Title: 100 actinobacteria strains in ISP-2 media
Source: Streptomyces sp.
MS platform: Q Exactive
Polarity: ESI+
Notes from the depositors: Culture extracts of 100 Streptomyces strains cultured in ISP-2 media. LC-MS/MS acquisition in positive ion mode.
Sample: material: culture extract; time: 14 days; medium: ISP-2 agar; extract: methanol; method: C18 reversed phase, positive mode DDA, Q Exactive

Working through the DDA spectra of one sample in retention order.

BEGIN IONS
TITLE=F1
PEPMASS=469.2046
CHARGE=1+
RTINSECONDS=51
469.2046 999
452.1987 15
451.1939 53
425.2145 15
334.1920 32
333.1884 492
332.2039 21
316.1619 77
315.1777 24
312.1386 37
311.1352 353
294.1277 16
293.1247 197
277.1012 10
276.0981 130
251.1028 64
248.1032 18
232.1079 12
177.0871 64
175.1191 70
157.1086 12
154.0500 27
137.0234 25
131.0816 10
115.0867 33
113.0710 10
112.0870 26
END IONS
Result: Ion C19H29N6O8+, likely [M+H]+ of C19H28N6O8; structure open. Likely class: Carboxylic acids and derivatives.
Peaks: m/z 112.0870 C5H10N3+; m/z 115.0867 C5H11N2O+; m/z 137.0234 C7H5O3+; m/z 154.0500 C7H8NO3+; m/z 175.1191 C6H15N4O2+; m/z 177.0871 C6H13N2O4+; m/z 276.0981 C13H14N3O4+; m/z 311.1352 C13H19N4O5+; m/z 316.1619 C12H22N5O5+; m/z 333.1884 C12H25N6O5+; m/z 451.1939 C19H27N6O7+ (loss of H2O); m/z 469.2046 C19H29N6O8+ precursor
Chance of each structure for C19H28N6O8 [M+H]+: N=C(N)NCCCC(NC(=O)c1cccc(O)c1O)C(=O)NC(CCCN(O)C=O)C(=O)O (in silico), p=0.16; something else, p=0.84

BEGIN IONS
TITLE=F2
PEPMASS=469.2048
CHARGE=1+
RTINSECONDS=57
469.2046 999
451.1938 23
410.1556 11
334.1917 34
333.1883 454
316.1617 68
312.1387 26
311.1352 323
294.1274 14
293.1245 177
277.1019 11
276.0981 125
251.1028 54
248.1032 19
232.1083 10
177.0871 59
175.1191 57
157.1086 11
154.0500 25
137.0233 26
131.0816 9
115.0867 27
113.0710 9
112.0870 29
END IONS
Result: Ion C19H29N6O8+, likely [M+H]+ of C19H28N6O8; structure open. Likely class: Carboxylic acids and derivatives.
Peaks: m/z 112.0870 C5H10N3+; m/z 115.0867 C5H11N2O+; m/z 137.0233 C7H5O3+; m/z 154.0500 C7H8NO3+; m/z 175.1191 C6H15N4O2+; m/z 177.0871 C6H13N2O4+; m/z 248.1032 C12H14N3O3+; m/z 276.0981 C13H14N3O4+; m/z 311.1352 C13H19N4O5+; m/z 316.1617 C12H22N5O5+; m/z 333.1883 C12H25N6O5+; m/z 451.1938 C19H27N6O7+ (loss of H2O); m/z 469.2046 C19H29N6O8+ precursor
Chance of each structure for C19H28N6O8 [M+H]+: N=C(N)NCCCC(NC(=O)c1cccc(O)c1O)C(=O)NC(CCCN(O)C=O)C(=O)O (in silico), p=0.16; something else, p=0.84

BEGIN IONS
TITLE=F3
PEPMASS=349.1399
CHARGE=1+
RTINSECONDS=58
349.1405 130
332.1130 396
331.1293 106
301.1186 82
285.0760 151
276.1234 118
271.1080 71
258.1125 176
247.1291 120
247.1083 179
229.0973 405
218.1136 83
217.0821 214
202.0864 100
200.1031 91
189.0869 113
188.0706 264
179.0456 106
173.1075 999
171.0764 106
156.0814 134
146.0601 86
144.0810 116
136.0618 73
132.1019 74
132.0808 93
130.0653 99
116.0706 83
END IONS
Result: Ion formula C17H21N2O6+; adduct and structure open.
Peaks: m/z 116.0706 C5H10NO2+; m/z 130.0653 C9H8N+; m/z 132.0808 C9H10N+; m/z 132.1019 C6H14NO2+; m/z 144.0810 C10H10N+; m/z 146.0601 C9H8NO+; m/z 156.0814 C11H10N+; m/z 171.0764 C7H11N2O3+; m/z 173.1075 C11H13N2+; m/z 179.0456 C8H7N2O3+; m/z 188.0706 C11H10NO2+; m/z 189.0869 C7H13N2O4+; m/z 202.0864 C12H12NO2+; m/z 217.0821 C8H13N2O5+; m/z 229.0973 C13H13N2O2+; m/z 247.1083 C13H15N2O3+; m/z 258.1125 C15H16NO3+ (loss of C2H5NO3); m/z 271.1080 C15H15N2O3+ (loss of C2H6O3); m/z 276.1234 C15H18NO4+ (loss of C2H3NO2); m/z 285.0760 C16H13O5+ (loss of CH8N2O); m/z 301.1186 C16H17N2O4+ (loss of CH4O2); m/z 331.1293 C17H19N2O5+ (loss of H2O); m/z 332.1130 C17H18NO6+ (loss of NH3); m/z 349.1405 C17H21N2O6+ precursor

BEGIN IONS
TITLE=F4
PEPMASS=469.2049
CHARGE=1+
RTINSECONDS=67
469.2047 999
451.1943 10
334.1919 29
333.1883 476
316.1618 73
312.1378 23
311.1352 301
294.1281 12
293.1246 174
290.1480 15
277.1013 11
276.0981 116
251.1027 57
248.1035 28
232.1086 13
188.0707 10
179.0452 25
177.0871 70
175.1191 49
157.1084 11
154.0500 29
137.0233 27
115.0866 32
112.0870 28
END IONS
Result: Ion C19H29N6O8+, likely [M+H]+ of C19H28N6O8; structure open. Likely class: Carboxylic acids and derivatives.
Peaks: m/z 112.0870 C5H10N3+; m/z 115.0866 C5H11N2O+; m/z 137.0233 C7H5O3+; m/z 154.0500 C7H8NO3+; m/z 175.1191 C6H15N4O2+; m/z 177.0871 C6H13N2O4+; m/z 179.0452 C8H7N2O3+; m/z 248.1035 C12H14N3O3+; m/z 276.0981 C13H14N3O4+; m/z 311.1352 C13H19N4O5+; m/z 316.1618 C12H22N5O5+; m/z 333.1883 C12H25N6O5+; m/z 469.2047 C19H29N6O8+ precursor
Chance of each structure for C19H28N6O8 [M+H]+: N=C(N)NCCCC(NC(=O)c1cccc(O)c1O)C(=O)NC(CCCN(O)C=O)C(=O)O (in silico), p=0.16; something else, p=0.84

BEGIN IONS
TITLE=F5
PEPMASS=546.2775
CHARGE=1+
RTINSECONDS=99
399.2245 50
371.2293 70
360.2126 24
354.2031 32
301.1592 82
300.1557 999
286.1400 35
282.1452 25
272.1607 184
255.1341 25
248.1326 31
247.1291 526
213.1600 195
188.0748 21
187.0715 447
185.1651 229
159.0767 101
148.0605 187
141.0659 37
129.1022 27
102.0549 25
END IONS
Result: Ion C23H40N5O10+, likely [M+H]+ of C23H39N5O10; structure open.
Peaks: m/z 148.0605 C5H10NO4+; m/z 159.0767 C6H11N2O3+; m/z 185.1651 C10H21N2O+; m/z 187.0715 C7H11N2O4+; m/z 213.1600 C11H21N2O2+; m/z 247.1291 C10H19N2O5+; m/z 272.1607 C12H22N3O4+; m/z 300.1557 C13H22N3O5+

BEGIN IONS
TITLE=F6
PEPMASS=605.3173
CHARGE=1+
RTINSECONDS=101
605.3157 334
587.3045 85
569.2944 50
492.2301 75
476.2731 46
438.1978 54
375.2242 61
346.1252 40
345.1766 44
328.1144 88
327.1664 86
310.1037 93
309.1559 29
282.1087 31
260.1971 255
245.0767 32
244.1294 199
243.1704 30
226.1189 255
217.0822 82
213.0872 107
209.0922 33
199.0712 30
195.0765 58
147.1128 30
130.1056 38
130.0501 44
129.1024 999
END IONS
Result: Ion C25H45N6O11+, likely [M+H]+ of C25H44N6O11; structure open.
Peaks: m/z 129.1024 C6H13N2O+; m/z 130.0501 C5H8NO3+; m/z 195.0765 C9H11N2O3+; m/z 226.1189 C10H16N3O3+; m/z 244.1294 C10H18N3O4+; m/z 260.1971 C12H26N3O3+; m/z 310.1037 C13H16N3O6+; m/z 328.1144 C13H18N3O7+; m/z 346.1252 C13H20N3O8+; m/z 375.2242 C16H31N4O6+; m/z 438.1978 C18H32NO11+; m/z 492.2301 C19H34N5O10+; m/z 569.2944 C25H41N6O9+ (loss of 2 H2O); m/z 587.3045 C25H43N6O10+ (loss of H2O); m/z 605.3157 C25H45N6O11+ precursor

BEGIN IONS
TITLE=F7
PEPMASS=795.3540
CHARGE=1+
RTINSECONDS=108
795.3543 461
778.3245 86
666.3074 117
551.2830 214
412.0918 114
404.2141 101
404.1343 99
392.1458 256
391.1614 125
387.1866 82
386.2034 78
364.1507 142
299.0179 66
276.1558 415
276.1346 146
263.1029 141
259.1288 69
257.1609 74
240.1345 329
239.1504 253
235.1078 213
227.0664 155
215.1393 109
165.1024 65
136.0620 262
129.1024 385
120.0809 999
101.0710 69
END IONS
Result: Ion C34H51N8O14+, likely [M+H]+ of C34H50N8O14; structure open.
Peaks: m/z 101.0710 C4H9N2O+; m/z 120.0809 C8H10N+; m/z 129.1024 C6H13N2O+; m/z 136.0620 C5H6N5+; m/z 165.1024 C9H13N2O+; m/z 215.1393 C10H19N2O3+; m/z 235.1078 C12H15N2O3+; m/z 239.1504 C11H19N4O2+; m/z 240.1345 C11H18N3O3+; m/z 257.1609 C11H21N4O3+; m/z 276.1346 C14H18N3O3+; m/z 666.3074 C29H44N7O11+; m/z 778.3245 C34H48N7O14+ (loss of NH3); m/z 795.3543 C34H51N8O14+ precursor

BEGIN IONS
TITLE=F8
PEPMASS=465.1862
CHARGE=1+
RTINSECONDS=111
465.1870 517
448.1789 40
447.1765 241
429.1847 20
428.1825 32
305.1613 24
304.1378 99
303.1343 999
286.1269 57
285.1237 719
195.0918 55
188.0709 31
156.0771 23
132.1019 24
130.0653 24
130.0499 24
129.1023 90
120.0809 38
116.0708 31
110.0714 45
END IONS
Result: Ion C22H29N2O9+, likely [M+H]+ of C22H28N2O9; structure open. Likely class: Harmala alkaloids.
Peaks: m/z 129.1023 C6H13N2O+; m/z 195.0918 C13H11N2+; m/z 285.1237 C16H17N2O3+; m/z 303.1343 C16H19N2O4+; m/z 447.1765 C22H27N2O8+ (loss of H2O); m/z 465.1870 C22H29N2O9+ precursor

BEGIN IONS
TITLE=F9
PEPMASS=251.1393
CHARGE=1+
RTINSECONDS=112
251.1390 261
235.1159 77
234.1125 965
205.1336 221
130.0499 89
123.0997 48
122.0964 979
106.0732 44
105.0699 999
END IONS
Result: Ion C13H19N2O3+, likely [M+H]+ of C13H18N2O3; structure open.
Peaks: m/z 105.0699 C8H9+; m/z 122.0964 C8H12N+; m/z 130.0499 C5H8NO3+; m/z 205.1336 C12H17N2O+ (loss of CH2O2); m/z 234.1125 C13H16NO3+ (loss of NH3); m/z 251.1390 C13H19N2O3+ precursor
Chance of each structure for C13H18N2O3 [M+H]+: 2-amino-5-oxo-5-(2-phenylethylamino)pentanoic acid, NC(CCC(=O)NCCc1ccccc1)C(=O)O (in silico), p=0.23; something else, p=0.77

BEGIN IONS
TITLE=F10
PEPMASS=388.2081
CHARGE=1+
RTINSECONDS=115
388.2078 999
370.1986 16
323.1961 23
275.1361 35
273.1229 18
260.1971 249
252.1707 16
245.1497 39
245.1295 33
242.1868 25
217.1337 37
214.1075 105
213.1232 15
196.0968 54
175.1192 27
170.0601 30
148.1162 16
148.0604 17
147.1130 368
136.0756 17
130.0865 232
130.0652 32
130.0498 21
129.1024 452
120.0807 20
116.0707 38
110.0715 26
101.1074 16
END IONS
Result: Ion C17H30N3O7+, likely [M+H]+ of C17H29N3O7; structure open.
Peaks: m/z 110.0715 C5H8N3+; m/z 116.0707 C5H10NO2+; m/z 120.0807 C8H10N+; m/z 129.1024 C6H13N2O+; m/z 130.0498 C5H8NO3+; m/z 130.0652 C9H8N+; m/z 130.0865 C6H12NO2+; m/z 147.1130 C6H15N2O2+; m/z 170.0601 C11H8NO+; m/z 196.0968 C10H14NO3+; m/z 214.1075 C10H16NO4+; m/z 242.1868 C12H24N3O2+; m/z 245.1295 C14H17N2O2+; m/z 245.1497 C11H21N2O4+; m/z 260.1971 C12H26N3O3+; m/z 273.1229 C15H17N2O3+; m/z 388.2078 C17H30N3O7+ precursor

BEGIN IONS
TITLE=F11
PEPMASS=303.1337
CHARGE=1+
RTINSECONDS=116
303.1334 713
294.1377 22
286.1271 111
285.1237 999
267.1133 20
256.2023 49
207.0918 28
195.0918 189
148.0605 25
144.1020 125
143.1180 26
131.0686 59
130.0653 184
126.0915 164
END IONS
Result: Ion formula C16H19N2O4+; adduct and structure open.
Peaks: m/z 126.0915 C7H12NO+; m/z 130.0653 C9H8N+; m/z 144.1020 C7H14NO2+; m/z 195.0918 C13H11N2+; m/z 285.1237 C16H17N2O3+ (loss of H2O); m/z 303.1334 C16H19N2O4+ precursor
Chance of each structure for C16H18N2O4 [M+H]+: Aspergillspin B, OCC(O)C(O)CC(O)c1nccc2c1[nH]c1ccccc12, p=0.39; something else, p=0.61

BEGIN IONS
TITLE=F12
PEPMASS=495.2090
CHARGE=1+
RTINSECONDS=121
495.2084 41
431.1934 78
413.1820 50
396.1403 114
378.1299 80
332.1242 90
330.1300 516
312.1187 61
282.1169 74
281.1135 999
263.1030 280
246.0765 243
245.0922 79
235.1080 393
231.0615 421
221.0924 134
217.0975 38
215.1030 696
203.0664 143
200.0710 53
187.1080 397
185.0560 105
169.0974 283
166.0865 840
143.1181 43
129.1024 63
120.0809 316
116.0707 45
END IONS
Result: Ion C22H31N4O9+, likely [M+H]+ of C22H30N4O9; structure open.
Peaks: m/z 116.0707 C5H10NO2+; m/z 120.0809 C8H10N+; m/z 129.1024 C6H13N2O+; m/z 143.1181 C7H15N2O+; m/z 166.0865 C9H12NO2+; m/z 169.0974 C8H13N2O2+; m/z 185.0560 C7H9N2O4+; m/z 187.1080 C8H15N2O3+; m/z 200.0710 C12H10NO2+; m/z 203.0664 C7H11N2O5+; m/z 215.1030 C9H15N2O4+; m/z 221.0924 C11H13N2O3+; m/z 231.0615 C8H11N2O6+; m/z 235.1080 C12H15N2O3+; m/z 245.0922 C13H13N2O3+; m/z 246.0765 C13H12NO4+; m/z 263.1030 C13H15N2O4+; m/z 281.1135 C13H17N2O5+; m/z 312.1187 C13H18N3O6+; m/z 330.1300 C13H20N3O7+; m/z 332.1242 C16H18N3O5+; m/z 378.1299 C17H20N3O7+; m/z 396.1403 C17H22N3O8+ (loss of C5H9NO); m/z 431.1934 C21H27N4O6+ (loss of CH2O2 + H2O); m/z 495.2084 C22H31N4O9+ precursor
Chance of each structure for C22H30N4O9 [M+H]+: CC(C)C(N)C(=O)NC(CC(=O)O)C(=O)NC(CC(=O)O)C(=O)NC(Cc1ccccc1)C(=O)O (in silico), p=0.16; something else, p=0.84

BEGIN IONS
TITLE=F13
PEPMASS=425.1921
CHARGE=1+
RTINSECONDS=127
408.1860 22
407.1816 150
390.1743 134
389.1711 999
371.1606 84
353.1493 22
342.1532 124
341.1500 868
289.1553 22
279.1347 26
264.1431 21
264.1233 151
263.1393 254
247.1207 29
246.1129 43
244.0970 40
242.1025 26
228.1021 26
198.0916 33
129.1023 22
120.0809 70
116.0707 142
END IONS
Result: Ion C20H29N2O8+, likely [M+H]+ of C20H28N2O8; structure open.
Peaks: m/z 116.0707 C5H10NO2+; m/z 120.0809 C8H10N+; m/z 244.0970 C14H14NO3+; m/z 246.1129 C14H16NO3+; m/z 263.1393 C14H19N2O3+; m/z 264.1233 C14H18NO4+; m/z 341.1500 C19H21N2O4+ (loss of CH8O4); m/z 371.1606 C20H23N2O5+ (loss of 3 H2O); m/z 389.1711 C20H25N2O6+ (loss of 2 H2O); m/z 407.1816 C20H27N2O7+ (loss of H2O)
Chance of each structure for C20H28N2O8 [M+H]+: O=C(CNC(Cc1ccccc1)C(=O)N1CCCC1C(=O)O)C(O)C(O)C(O)CO (in silico), p=0.16; O=C(O)C1CCCN1C(=O)C(Cc1ccccc1)NCC1(O)OC(CO)C(O)C1O (in silico), p=0.03; something else, p=0.81

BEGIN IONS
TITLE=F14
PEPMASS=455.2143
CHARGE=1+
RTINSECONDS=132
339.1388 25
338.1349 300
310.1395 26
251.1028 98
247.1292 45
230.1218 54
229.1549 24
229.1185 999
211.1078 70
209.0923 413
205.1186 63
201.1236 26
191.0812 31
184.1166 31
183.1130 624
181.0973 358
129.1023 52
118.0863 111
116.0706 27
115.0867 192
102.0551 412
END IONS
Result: Ion formula C20H31N4O8+; adduct and structure open.
Peaks: m/z 102.0551 C4H8NO2+; m/z 115.0867 C5H11N2O+; m/z 118.0863 C5H12NO2+; m/z 129.1023 C6H13N2O+; m/z 181.0973 C9H13N2O2+; m/z 183.1130 C9H15N2O2+; m/z 205.1186 C8H17N2O4+; m/z 209.0923 C10H13N2O3+; m/z 211.1078 C10H15N2O3+; m/z 229.1185 C10H17N2O4+; m/z 247.1292 C10H19N2O5+; m/z 251.1028 C12H15N2O4+; m/z 338.1349 C15H20N3O6+

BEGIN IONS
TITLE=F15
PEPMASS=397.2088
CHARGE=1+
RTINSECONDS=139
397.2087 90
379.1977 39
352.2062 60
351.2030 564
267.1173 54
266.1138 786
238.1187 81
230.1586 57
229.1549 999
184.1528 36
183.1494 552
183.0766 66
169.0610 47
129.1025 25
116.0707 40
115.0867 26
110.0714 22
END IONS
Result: Ion C18H29N4O6+, likely [M+H]+ of C18H28N4O6; structure open. Likely class: Polypeptides.
Peaks: m/z 116.0707 C5H10NO2+; m/z 169.0610 C7H9N2O3+; m/z 183.0766 C8H11N2O3+; m/z 183.1494 C10H19N2O+; m/z 229.1549 C11H21N2O3+; m/z 238.1187 C11H16N3O3+; m/z 266.1138 C12H16N3O4+; m/z 351.2030 C17H27N4O4+ (loss of CH2O2); m/z 397.2087 C18H29N4O6+ precursor
Chance of each structure for C18H28N4O6 [M+H]+: CCC(C)C(NC(=O)C1CCCN1C(=O)CNC(=O)C1CCC(=O)N1)C(=O)O (in silico), p=0.18; CC(C)CC(NC(=O)C1CCCN1C(=O)CNC(=O)C1CCC(=O)N1)C(=O)O (in silico), p=0.05; something else, p=0.77

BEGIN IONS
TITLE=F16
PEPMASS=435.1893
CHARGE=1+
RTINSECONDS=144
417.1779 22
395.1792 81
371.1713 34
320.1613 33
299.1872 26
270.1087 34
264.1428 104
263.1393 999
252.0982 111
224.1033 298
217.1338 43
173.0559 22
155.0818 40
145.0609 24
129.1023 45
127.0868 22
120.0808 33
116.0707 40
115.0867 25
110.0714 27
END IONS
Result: Ion C20H27N4O7+, likely [M+H]+ of C20H26N4O7; structure open.
Peaks: m/z 116.0707 C5H10NO2+; m/z 129.1023 C6H13N2O+; m/z 217.1338 C13H17N2O+; m/z 224.1033 C10H14N3O3+; m/z 252.0982 C11H14N3O4+; m/z 263.1393 C14H19N2O3+; m/z 395.1792 C19H27N2O7+ (loss of CN2)
Chance of each structure for C20H26N4O7 [M+H]+: NC(CC(=O)O)C(=O)NCC(=O)N1CCCC1C(=O)NC(Cc1ccccc1)C(=O)O (in silico), p=0.20; something else, p=0.80

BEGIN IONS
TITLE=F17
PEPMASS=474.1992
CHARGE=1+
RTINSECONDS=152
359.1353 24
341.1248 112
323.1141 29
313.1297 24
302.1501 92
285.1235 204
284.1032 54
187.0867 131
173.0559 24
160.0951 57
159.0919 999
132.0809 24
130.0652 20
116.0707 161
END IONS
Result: Ion C22H28N5O7+, likely [M+H]+ of C22H27N5O7; structure open.
Peaks: m/z 116.0707 C5H10NO2+; m/z 159.0919 C10H11N2+; m/z 187.0867 C11H11N2O+; m/z 284.1032 C15H14N3O3+; m/z 285.1235 C16H17N2O3+; m/z 302.1501 C16H20N3O3+; m/z 341.1248 C17H17N4O4+
Chance of each structure for C22H27N5O7 [M+H]+: NCC(=O)NC(CC(=O)O)C(=O)NC(Cc1c[nH]c2ccccc12)C(=O)N1CCCC1C(=O)O (in silico), p=0.22; something else, p=0.78

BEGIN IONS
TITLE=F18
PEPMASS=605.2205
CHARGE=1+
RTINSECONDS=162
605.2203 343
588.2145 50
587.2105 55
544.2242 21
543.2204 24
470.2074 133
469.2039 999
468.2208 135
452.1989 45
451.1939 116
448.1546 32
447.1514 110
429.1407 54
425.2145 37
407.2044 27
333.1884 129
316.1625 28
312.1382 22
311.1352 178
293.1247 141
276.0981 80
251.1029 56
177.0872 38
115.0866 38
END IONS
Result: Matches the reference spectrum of Mirubactin. Formula C26H32N6O11, ion [M+H]+, structure N=C(N)NCCCC(NC(=O)c1cccc(O)c1O)C(=O)NC(CCCN(C=O)OC(=O)c1cccc(O)c1O)C(=O)O. Compound class: Organic acids and derivatives / Carboxylic acids and derivatives.
Peaks: m/z 115.0866 C5H11N2O+; m/z 177.0872 C6H13N2O4+; m/z 276.0981 C13H14N3O4+; m/z 316.1625 C12H22N5O5+; m/z 333.1884 C12H25N6O5+; m/z 447.1514 C20H23N4O8+; m/z 469.2039 C19H29N6O8+; m/z 605.2203 C26H33N6O11+ precursor

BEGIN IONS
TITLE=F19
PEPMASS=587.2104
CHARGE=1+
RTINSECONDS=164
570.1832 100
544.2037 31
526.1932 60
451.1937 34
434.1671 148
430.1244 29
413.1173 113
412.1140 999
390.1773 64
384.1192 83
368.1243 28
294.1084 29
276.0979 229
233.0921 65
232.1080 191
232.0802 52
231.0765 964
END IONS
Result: Ion formula C26H31N6O10+; adduct and structure open. This ion alone may not settle the call.
Peaks: m/z 231.0765 C12H11N2O3+; m/z 232.1080 C12H14N3O2+; m/z 233.0921 C12H13N2O3+; m/z 276.0979 C13H14N3O4+; m/z 384.1192 C19H18N3O6+; m/z 412.1140 C20H18N3O7+; m/z 434.1671 C19H24N5O7+; m/z 526.1932 C25H28N5O8+ (loss of CH3NO2); m/z 570.1832 C26H28N5O10+ (loss of NH3)

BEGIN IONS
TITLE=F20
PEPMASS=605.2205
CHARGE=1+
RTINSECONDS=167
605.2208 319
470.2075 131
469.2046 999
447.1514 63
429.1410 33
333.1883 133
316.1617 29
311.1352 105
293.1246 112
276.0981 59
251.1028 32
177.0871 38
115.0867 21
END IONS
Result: [M+H]+ of Mirubactin (C26H32N6O11); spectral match. N=C(N)NCCCC(NC(=O)c1cccc(O)c1O)C(=O)NC(CCCN(C=O)OC(=O)c1cccc(O)c1O)C(=O)O. Class: Carboxylic acids and derivatives.
Peaks: m/z 115.0867 C5H11N2O+; m/z 177.0871 C6H13N2O4+; m/z 276.0981 C13H14N3O4+; m/z 333.1883 C12H25N6O5+; m/z 447.1514 C20H23N4O8+; m/z 605.2208 C26H33N6O11+ precursor

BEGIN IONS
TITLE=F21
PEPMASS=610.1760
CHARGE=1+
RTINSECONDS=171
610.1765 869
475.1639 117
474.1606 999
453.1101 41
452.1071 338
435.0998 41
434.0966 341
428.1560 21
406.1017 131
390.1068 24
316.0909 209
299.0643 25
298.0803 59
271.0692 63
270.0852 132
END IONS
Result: Ion formula C26H29N5NaO11+; adduct and structure open. This ion alone may not settle the call.
Peaks: m/z 270.0852 C12H13N3NaO3+; m/z 271.0692 C12H12N2NaO4+; m/z 298.0803 C13H13N3NaO4+; m/z 316.0909 C13H15N3NaO5+; m/z 610.1765 C26H29N5NaO11+ precursor

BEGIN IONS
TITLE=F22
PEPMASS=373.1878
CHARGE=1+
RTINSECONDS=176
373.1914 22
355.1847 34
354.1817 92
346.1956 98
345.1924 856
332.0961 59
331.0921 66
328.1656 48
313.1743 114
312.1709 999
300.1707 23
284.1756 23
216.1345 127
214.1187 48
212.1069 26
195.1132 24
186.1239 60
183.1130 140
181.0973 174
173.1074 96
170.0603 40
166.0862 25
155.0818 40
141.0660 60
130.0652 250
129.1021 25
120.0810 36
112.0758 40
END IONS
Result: Ion C19H25N4O4+, likely [M+H]+ of C19H24N4O4; structure open.
Peaks: m/z 112.0758 C6H10NO+; m/z 130.0652 C9H8N+; m/z 141.0660 C6H9N2O2+; m/z 173.1074 C11H13N2+; m/z 181.0973 C9H13N2O2+; m/z 183.1130 C9H15N2O2+; m/z 186.1239 C8H16N3O2+; m/z 214.1187 C9H16N3O3+; m/z 216.1345 C9H18N3O3+; m/z 312.1709 C18H22N3O2+ (loss of CH3NO2); m/z 328.1656 C18H22N3O3+ (loss of CH3NO); m/z 345.1924 C18H25N4O3+ (loss of CO); m/z 373.1914 C19H25N4O4+ precursor
